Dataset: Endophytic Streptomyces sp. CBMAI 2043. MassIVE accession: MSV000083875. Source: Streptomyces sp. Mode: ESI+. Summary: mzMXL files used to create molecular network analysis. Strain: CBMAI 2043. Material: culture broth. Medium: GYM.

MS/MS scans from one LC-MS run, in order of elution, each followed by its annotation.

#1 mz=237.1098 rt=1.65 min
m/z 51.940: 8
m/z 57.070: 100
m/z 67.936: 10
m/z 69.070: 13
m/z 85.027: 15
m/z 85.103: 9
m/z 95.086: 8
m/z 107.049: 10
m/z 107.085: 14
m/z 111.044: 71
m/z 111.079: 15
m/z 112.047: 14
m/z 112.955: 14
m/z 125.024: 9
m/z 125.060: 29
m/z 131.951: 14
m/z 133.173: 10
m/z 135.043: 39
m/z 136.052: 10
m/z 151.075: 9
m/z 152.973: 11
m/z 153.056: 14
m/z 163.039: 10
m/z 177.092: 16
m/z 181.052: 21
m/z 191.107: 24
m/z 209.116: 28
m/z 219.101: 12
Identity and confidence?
The ion is C13H17O4+. Confidence 0.99.
Peak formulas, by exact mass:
- 219.101 C13H15O3+
- 191.107 C12H15O2+
- 177.092 C11H13O2+
- 163.039 C9H7O3+
- 153.056 C8H9O3+
- 151.075 C9H11O2+
- 135.043 C8H7O2+
- 125.060 C7H9O2+
- 125.024 C6H5O3+
- 111.044 C6H7O2+
- 107.085 C8H11+
- 107.049 C7H7O+
- 95.086 C7H11+
- 69.070 C5H9+
- 57.070 C4H9+

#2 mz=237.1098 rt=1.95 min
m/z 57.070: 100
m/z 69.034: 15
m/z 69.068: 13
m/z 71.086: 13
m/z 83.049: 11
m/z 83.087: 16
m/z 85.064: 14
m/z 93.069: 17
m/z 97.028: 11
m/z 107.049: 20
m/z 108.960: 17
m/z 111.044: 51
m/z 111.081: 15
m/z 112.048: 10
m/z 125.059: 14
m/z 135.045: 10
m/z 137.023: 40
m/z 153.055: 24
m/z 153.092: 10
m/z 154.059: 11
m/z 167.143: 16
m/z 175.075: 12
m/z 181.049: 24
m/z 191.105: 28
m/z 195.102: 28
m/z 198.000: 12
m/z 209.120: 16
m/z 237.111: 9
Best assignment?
The ion is C13H17O4+. Confidence 0.98.
Peak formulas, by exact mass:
- 237.111 C13H17O4+ (precursor)
- 195.102 C11H15O3+
- 181.049 C9H9O4+
- 175.075 C11H11O2+
- 153.092 C9H13O2+
- 153.055 C8H9O3+
- 137.023 C7H5O3+
- 125.059 C7H9O2+
- 111.081 C7H11O+
- 111.044 C6H7O2+
- 107.049 C7H7O+
- 97.028 C5H5O2+
- 85.064 C5H9O+
- 83.049 C5H7O+
- 71.086 C5H11+
- 69.034 C4H5O+
- 57.070 C4H9+

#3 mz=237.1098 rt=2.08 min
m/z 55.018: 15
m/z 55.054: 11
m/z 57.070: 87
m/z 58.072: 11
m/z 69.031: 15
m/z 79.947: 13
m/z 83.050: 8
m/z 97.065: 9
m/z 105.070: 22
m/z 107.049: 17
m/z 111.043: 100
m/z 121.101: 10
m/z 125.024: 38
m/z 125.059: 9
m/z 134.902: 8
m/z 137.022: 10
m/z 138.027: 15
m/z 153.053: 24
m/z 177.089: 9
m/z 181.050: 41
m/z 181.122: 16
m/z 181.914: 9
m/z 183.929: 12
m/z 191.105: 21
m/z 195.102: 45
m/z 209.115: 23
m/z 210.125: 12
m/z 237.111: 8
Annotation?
The ion is C13H17O4+. Confidence 0.99.
Peak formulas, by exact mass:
- 237.111 C13H17O4+ (precursor)
- 195.102 C11H15O3+
- 181.122 C11H17O2+
- 181.050 C9H9O4+
- 125.059 C7H9O2+
- 125.024 C6H5O3+
- 121.101 C9H13+
- 111.043 C6H7O2+
- 107.049 C7H7O+
- 105.070 C8H9+
- 97.065 C6H9O+
- 57.070 C4H9+
- 55.054 C4H7+
- 55.018 C3H3O+

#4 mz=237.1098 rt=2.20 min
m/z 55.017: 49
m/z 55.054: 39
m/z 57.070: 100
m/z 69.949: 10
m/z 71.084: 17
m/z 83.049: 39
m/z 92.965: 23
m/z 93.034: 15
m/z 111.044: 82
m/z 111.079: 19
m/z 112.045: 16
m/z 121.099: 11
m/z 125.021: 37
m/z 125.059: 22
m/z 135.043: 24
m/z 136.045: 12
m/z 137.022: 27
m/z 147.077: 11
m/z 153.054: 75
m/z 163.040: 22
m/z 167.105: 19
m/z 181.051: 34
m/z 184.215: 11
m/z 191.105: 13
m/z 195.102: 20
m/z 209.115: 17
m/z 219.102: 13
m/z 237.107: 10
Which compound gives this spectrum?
The ion is C13H17O4+. Confidence 0.99.
Peak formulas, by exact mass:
- 219.102 C13H15O3+
- 195.102 C11H15O3+
- 163.040 C9H7O3+
- 153.054 C8H9O3+
- 125.059 C7H9O2+
- 111.044 C6H7O2+
- 93.034 C6H5O+
- 83.049 C5H7O+
- 57.070 C4H9+
- 55.054 C4H7+
- 55.017 C3H3O+

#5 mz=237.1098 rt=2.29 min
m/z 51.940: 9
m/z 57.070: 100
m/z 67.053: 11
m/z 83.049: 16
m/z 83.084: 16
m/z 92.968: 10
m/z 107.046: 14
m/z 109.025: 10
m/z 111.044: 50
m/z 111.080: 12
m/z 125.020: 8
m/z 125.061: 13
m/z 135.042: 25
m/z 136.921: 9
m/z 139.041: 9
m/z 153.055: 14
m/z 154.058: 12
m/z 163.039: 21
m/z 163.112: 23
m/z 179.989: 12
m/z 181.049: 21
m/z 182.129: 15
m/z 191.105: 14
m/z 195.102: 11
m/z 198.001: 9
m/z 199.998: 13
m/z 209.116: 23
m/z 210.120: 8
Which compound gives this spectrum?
The ion is C13H17O4+. Confidence 0.98.
Peak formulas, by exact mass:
- 195.102 C11H15O3+
- 181.049 C9H9O4+
- 163.112 C11H15O+
- 163.039 C9H7O3+
- 153.055 C8H9O3+
- 125.061 C7H9O2+
- 111.080 C7H11O+
- 111.044 C6H7O2+
- 83.049 C5H7O+
- 67.053 C5H7+
- 57.070 C4H9+

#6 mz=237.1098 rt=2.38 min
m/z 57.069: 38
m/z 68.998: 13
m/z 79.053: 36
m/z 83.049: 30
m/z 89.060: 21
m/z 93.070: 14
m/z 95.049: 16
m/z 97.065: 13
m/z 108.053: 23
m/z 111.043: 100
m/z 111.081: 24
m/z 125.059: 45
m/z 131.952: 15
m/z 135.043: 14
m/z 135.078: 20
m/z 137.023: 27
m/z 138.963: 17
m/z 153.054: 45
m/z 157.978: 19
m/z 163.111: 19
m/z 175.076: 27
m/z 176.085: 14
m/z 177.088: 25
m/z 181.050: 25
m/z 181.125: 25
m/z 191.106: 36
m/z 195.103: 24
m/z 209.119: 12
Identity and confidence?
The ion is C13H17O4+. Confidence 0.98.
Peak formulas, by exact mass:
- 191.106 C12H15O2+
- 181.050 C9H9O4+
- 163.111 C11H15O+
- 153.054 C8H9O3+
- 137.023 C7H5O3+
- 125.059 C7H9O2+
- 111.081 C7H11O+
- 111.043 C6H7O2+
- 97.065 C6H9O+
- 95.049 C6H7O+
- 93.070 C7H9+
- 89.060 C4H9O2+
- 83.049 C5H7O+
- 79.053 C6H7+
- 57.069 C4H9+
Chance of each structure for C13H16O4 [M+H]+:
- 12% COc1cc2c(cc1OC)C(=O)CC(C)(C)O2
- 5% CC1(C)CC(=O)C2=C(C1)OC1(C)OC(=O)CC21
- 5% Cc1oc2c(c1CC(=O)O)C(=O)CC(C)(C)C2
- 78% none of these

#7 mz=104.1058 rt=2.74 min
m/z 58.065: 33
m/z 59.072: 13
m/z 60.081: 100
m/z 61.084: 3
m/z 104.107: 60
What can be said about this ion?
[M]+ of C5H14NO: Choline, C[N+](C)(C)CCO. Confidence 0.93.
Peak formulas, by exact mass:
- 104.107 C5H14NO+ (precursor)
- 60.081 C3H10N+ protonated trimethylamine
- 58.065 C3H8N+ dimethyliminium
Chance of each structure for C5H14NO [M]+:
- 93% Choline, C[N+](C)(C)CCO
- 7% none of these

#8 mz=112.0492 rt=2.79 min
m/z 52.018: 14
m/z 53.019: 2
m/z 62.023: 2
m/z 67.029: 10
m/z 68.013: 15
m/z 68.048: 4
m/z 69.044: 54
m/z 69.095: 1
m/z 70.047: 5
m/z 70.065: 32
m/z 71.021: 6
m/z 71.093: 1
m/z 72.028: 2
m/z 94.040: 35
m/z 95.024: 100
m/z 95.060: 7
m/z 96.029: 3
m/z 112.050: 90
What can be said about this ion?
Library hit: Cytosine; C4H5N3O; [M+H]+; N=c1ccnc(O)[nH]1. Stereochemistry is not determined.
Peak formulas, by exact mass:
- 112.050 C4H6N3O+ (precursor)
- 95.024 C4H3N2O+
- 94.040 C4H4N3+
- 69.044 C3H5N2+
- 68.013 C3H2NO+
- 67.029 C3H3N2+
- 52.018 C3H2N+

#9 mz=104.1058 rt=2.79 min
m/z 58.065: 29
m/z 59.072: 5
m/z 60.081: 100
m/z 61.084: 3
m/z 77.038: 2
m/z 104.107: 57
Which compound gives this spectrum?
[M]+ of C5H14NO: Choline, C[N+](C)(C)CCO. Confidence 0.93.
Peak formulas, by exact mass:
- 104.107 C5H14NO+ (precursor)
- 60.081 C3H10N+ protonated trimethylamine
- 58.065 C3H8N+ dimethyliminium
Chance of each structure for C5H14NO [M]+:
- 93% Choline, C[N+](C)(C)CCO
- 7% none of these

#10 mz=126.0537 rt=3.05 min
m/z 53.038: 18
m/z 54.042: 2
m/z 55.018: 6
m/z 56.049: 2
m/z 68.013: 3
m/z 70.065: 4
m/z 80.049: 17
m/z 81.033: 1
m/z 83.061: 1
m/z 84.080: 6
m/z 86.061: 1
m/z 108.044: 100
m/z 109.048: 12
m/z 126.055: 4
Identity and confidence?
C6H8NO2+; most likely C6H7NO2 as [M+H]+. No structure assigned. Confidence 0.93.
Peak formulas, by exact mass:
- 126.055 C6H8NO2+ (precursor)
- 108.044 C6H6NO+
- 80.049 C5H6N+
- 55.018 C3H3O+
- 53.038 C4H5+
Chance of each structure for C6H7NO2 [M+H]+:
- 18% 4-Aminocatechol, Nc1ccc(O)c(O)c1
- 9% 4-aminobenzene-1,3-diol, Nc1ccc(O)cc1O
- 5% 3-iminocyclohexane-1,2-dione, N=C1CCCC(=O)C1=O
- 5% 2-aminobenzene-1,3-diol, Nc1c(O)cccc1O
- 4% aminohydroquinone, Nc1cc(O)ccc1O
- 59% none of these

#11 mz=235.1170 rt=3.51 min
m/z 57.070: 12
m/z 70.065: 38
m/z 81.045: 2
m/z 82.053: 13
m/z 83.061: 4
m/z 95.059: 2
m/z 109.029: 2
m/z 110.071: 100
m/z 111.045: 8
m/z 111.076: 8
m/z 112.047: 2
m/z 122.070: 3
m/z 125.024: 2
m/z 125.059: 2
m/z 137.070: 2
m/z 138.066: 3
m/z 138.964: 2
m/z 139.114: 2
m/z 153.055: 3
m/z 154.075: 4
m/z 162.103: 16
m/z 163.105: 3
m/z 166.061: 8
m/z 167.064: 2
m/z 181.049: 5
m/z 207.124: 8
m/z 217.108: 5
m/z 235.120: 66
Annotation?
The ion is C11H15N4O2+. Likely class: Carboxylic acids and derivatives. Confidence 1.00.
Peak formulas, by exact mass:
- 235.120 C11H15N4O2+ (precursor)
- 217.108 C11H13N4O+
- 207.124 C10H15N4O+
- 166.061 C7H8N3O2+
- 162.103 C9H12N3+
- 111.045 C6H7O2+
- 110.071 C5H8N3+
- 83.061 C4H7N2+
- 70.065 C4H8N+
- 57.070 C4H9+

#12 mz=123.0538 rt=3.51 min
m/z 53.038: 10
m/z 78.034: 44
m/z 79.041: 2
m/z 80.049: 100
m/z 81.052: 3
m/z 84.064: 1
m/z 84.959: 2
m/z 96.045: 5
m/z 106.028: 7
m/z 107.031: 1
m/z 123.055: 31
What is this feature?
Nicotinamide, C6H6N2O, [M+H]+, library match (level 2). SMILES NC(=O)c1cccnc1.
Peak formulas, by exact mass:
- 123.055 C6H7N2O+ (precursor)
- 106.028 C6H4NO+
- 96.045 C5H6NO+
- 80.049 C5H6N+
- 78.034 C5H4N+
- 53.038 C4H5+

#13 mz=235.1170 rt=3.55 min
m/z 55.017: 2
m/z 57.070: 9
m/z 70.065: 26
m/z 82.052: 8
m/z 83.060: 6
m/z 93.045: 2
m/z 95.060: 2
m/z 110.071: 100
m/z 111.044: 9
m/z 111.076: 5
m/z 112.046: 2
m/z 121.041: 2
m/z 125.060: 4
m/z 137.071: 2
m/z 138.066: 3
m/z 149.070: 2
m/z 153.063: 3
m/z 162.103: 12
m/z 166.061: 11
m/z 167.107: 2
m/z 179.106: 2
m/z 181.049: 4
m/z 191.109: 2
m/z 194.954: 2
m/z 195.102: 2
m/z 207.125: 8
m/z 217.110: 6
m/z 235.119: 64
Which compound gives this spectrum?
The ion is C11H15N4O2+. Confidence 1.00.
Peak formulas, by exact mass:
- 235.119 C11H15N4O2+ (precursor)
- 207.125 C10H15N4O+
- 166.061 C7H8N3O2+
- 162.103 C9H12N3+
- 111.044 C6H7O2+
- 110.071 C5H8N3+
- 83.060 C4H7N2+
- 70.065 C4H8N+
- 57.070 C4H9+

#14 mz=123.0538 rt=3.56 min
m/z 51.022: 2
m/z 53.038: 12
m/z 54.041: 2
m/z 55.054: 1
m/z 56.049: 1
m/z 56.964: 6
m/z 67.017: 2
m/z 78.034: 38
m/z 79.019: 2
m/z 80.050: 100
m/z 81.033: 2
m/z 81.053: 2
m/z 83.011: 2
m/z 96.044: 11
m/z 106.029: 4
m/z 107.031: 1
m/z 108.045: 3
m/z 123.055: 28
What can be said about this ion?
[M+H]+, C6H6N2O, NC(=O)c1cccnc1, Nicotinamide [level 2] Stereochemistry is not determined.
Peak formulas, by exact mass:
- 123.055 C6H7N2O+ (precursor)
- 106.029 C6H4NO+
- 96.044 C5H6NO+
- 80.050 C5H6N+
- 78.034 C5H4N+
- 53.038 C4H5+

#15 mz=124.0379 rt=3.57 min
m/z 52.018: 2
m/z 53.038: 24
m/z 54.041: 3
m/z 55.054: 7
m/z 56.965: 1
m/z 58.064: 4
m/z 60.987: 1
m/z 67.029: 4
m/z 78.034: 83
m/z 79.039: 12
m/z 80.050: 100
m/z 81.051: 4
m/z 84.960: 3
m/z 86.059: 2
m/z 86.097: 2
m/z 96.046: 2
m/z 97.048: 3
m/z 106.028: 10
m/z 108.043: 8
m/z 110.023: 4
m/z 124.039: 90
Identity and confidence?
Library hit: nicotinic acid; C6H5NO2; [M+H]+; O=C(O)c1cccnc1.
Peak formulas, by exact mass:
- 124.039 C6H6NO2+ (precursor)
- 80.050 C5H6N+
- 78.034 C5H4N+
- 53.038 C4H5+
- 52.018 C3H2N+

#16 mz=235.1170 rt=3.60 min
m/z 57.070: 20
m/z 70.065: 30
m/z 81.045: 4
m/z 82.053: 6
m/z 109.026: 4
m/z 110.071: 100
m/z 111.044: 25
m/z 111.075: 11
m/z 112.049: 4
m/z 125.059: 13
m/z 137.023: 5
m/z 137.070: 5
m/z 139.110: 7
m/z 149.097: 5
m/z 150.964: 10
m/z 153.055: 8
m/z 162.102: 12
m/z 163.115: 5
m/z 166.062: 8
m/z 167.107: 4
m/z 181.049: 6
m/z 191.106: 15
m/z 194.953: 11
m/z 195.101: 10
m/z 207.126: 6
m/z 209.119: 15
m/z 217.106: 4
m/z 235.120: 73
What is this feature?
[M+H]+ of C11H14N4O2: Cyclo(his-pro), O=C1C(Cc2cnc[nH]2)N=C(O)C2CCCN12. Confidence 1.00.
Peak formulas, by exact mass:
- 235.120 C11H15N4O2+ (precursor)
- 191.106 C10H13N3O+•
- 166.062 C7H8N3O2+
- 162.102 C9H12N3+
- 137.070 C7H9N2O+
- 125.059 C7H9O2+
- 111.044 C6H7O2+
- 110.071 C5H8N3+ histidine immonium
- 81.045 C4H5N2+ (*Cc1cnc[nH]1)
- 70.065 C4H8N+ pyrrolinium (proline/pyrrolidine immonium)
- 57.070 C4H9+
Chance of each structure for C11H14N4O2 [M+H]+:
- 100% Cyclo(his-pro), O=C1C(Cc2cnc[nH]2)N=C(O)C2CCCN12
- 0% none of these

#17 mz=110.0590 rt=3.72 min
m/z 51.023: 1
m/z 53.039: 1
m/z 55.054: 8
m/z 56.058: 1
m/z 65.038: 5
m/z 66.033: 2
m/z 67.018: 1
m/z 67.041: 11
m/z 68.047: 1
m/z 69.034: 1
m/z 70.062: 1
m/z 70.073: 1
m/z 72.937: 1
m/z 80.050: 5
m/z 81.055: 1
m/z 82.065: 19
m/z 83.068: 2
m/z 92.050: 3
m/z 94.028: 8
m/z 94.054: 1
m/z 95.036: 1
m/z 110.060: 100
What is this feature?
C6H8NO+; most likely C6H7NO as [M+H]+. No structure assigned. Confidence 0.94.
Peak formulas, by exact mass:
- 110.060 C6H8NO+ (precursor)
- 94.028 C5H4NO+
- 92.050 C6H6N+
- 82.065 C5H8N+
- 80.050 C5H6N+
- 66.033 C4H4N+
- 65.038 C5H5+
- 55.054 C4H7+
Chance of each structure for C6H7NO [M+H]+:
- 28% 3-Hydroxy-2-methylpyridine, Cc1ncccc1O
- 4% 6-Methyl-3-hydroxypyridine, Cc1ccc(O)cn1
- 68% none of these

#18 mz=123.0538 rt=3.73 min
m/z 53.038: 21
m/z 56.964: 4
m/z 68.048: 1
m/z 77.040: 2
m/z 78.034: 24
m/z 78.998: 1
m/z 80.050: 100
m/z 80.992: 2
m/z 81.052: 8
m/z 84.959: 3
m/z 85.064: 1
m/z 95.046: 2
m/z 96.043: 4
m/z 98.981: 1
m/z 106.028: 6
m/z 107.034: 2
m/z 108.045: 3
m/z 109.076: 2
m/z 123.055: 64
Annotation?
Neutral formula C6H6N2O ([M+H]+); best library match Nicotinamide, SMILES NC(=O)c1cccnc1. Isomers are not excluded.
Peak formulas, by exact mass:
- 123.055 C6H7N2O+ (precursor)
- 106.028 C6H4NO+
- 80.050 C5H6N+
- 78.034 C5H4N+
- 53.038 C4H5+

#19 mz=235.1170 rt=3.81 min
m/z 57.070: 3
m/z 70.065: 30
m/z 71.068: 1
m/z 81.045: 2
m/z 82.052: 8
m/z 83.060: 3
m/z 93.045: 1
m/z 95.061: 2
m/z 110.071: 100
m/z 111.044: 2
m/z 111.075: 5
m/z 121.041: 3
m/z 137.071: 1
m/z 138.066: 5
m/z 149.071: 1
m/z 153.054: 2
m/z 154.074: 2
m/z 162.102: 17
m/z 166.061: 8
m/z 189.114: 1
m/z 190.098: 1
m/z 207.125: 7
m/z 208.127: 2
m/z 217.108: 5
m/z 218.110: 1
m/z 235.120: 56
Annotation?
Cyclo(his-pro), C11H14N4O2, [M+H]+, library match (level 2). SMILES O=C1NC(Cc2cnc[nH]2)C(=O)N2CCCC12 Isomers are not excluded.
Peak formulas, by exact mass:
- 235.120 C11H15N4O2+ (precursor)
- 217.108 C11H13N4O+
- 190.098 C10H12N3O+
- 166.061 C7H8N3O2+
- 162.102 C9H12N3+
- 149.071 C8H9N2O+
- 138.066 C6H8N3O+
- 137.071 C7H9N2O+
- 110.071 C5H8N3+
- 95.061 C5H7N2+
- 93.045 C5H5N2+
- 83.060 C4H7N2+
- 81.045 C4H5N2+
- 70.065 C4H8N+

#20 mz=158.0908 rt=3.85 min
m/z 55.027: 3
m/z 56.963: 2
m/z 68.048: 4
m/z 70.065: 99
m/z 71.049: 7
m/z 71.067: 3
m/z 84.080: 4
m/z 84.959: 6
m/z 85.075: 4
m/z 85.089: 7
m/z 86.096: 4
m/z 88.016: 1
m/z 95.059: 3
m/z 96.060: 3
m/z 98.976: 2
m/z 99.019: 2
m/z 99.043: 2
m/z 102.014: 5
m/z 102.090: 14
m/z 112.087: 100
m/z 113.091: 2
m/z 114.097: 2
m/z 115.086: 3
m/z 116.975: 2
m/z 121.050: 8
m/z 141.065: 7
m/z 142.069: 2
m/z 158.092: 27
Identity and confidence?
C6H12N3O2+; most likely C6H11N3O2 as [M+H]+. No structure assigned. Confidence 0.95.
Peak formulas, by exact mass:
- 158.092 C6H12N3O2+ (precursor)
- 141.065 C6H9N2O2+
- 112.087 C5H10N3+
- 102.090 C5H12NO+
- 86.096 C5H12N+
- 84.080 C5H10N+
- 71.049 C4H7O+
- 70.065 C4H8N+
Chance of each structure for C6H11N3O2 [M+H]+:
- 30% 2-amino-5-(cyanoamino)pentanoic acid, N#CNCCCC(N)C(=O)O
- 23% NC1=NCCCC(C(=O)O)N1
- 4% 2-amino-2-(propyliminomethylimino)acetic acid, CCCN=CN=C(N)C(=O)O
- 43% none of these

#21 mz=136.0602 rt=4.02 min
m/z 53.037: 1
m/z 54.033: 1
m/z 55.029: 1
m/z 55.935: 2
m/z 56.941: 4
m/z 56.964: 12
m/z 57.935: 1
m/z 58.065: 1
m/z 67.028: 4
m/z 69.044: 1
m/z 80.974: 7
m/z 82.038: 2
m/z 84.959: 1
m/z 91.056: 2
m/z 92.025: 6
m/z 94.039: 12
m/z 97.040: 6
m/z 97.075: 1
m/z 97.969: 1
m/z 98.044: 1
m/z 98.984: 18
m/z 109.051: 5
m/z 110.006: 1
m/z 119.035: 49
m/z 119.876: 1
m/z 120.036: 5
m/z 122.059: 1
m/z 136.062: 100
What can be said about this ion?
The ion is C5H6N5+. Confidence 0.99.
Peak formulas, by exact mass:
- 136.062 C5H6N5+ (precursor)
- 119.035 C5H3N4+
- 109.051 C4H5N4+
- 94.039 C4H4N3+
- 92.025 C4H2N3+
- 67.028 C3H3N2+

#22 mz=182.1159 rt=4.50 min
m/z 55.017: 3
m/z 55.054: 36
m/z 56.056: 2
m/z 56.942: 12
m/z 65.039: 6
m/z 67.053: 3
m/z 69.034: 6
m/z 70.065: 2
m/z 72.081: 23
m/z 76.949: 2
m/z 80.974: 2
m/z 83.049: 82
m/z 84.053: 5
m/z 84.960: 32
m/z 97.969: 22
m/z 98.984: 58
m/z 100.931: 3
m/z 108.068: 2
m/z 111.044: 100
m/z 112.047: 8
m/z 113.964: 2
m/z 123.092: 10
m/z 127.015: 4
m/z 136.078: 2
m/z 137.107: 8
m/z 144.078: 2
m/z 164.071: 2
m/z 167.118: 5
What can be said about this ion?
The ion is C10H16NO2+. Confidence 1.00.
Peak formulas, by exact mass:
- 111.044 C6H7O2+
- 83.049 C5H7O+
- 72.081 C4H10N+
- 69.034 C4H5O+
- 65.039 C5H5+
- 55.054 C4H7+
